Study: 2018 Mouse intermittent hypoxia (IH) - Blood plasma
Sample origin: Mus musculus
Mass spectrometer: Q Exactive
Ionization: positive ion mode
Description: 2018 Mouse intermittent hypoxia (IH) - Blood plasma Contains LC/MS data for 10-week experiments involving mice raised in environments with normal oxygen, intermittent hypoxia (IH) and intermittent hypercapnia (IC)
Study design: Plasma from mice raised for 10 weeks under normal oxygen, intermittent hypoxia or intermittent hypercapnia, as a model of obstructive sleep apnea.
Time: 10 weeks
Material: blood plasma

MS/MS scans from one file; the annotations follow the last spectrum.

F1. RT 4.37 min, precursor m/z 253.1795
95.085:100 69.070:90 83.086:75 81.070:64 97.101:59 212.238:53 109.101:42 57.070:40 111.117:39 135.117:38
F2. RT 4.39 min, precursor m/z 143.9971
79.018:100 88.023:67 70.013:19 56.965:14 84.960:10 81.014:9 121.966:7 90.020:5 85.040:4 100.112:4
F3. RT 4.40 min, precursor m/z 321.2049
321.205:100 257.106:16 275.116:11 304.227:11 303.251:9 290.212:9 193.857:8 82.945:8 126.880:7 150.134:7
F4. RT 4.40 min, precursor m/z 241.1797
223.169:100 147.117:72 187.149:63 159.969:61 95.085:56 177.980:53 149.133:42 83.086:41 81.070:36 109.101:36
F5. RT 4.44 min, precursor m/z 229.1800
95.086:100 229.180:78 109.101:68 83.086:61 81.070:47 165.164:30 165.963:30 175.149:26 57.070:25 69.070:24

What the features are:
F1 (253.1795): Composition C15H25O3+; not identified further.
Peak formulas, by exact mass: 135.117 C10H15+ | 111.117 C8H15+ | 109.101 C8H13+ | 97.101 C7H13+ | 95.085 C7H11+ | 83.086 C6H11+ | 81.070 C6H9+ | 69.070 C5H9+ | 57.070 C4H9+
F2 (143.9971): No confident match or formula.
F3 (321.2049): Not annotated.
F4 (241.1797): Composition C14H25O3+; not identified further. Estimated probability 0.99.
Peak formulas, by exact mass: 223.169 C14H23O2+ (loss of H2O) | 187.149 C14H19+ (loss of 3 H2O) | 149.133 C11H17+ (loss of C3H8O3) | 147.117 C11H15+ (loss of C3H10O3) | 109.101 C8H13+ | 95.085 C7H11+ | 83.086 C6H11+ | 81.070 C6H9+
F5 (229.1800): Composition C13H25O3+; not identified further. Estimated probability 1.00.
Peak formulas, by exact mass: 229.180 C13H25O3+ precursor | 175.149 C13H19+ (loss of 3 H2O) | 165.164 C12H21+ (loss of CH2O2 + H2O) | 109.101 C8H13+ | 95.086 C7H11+ | 83.086 C6H11+ | 81.070 C6H9+ | 69.070 C5H9+ | 57.070 C4H9+
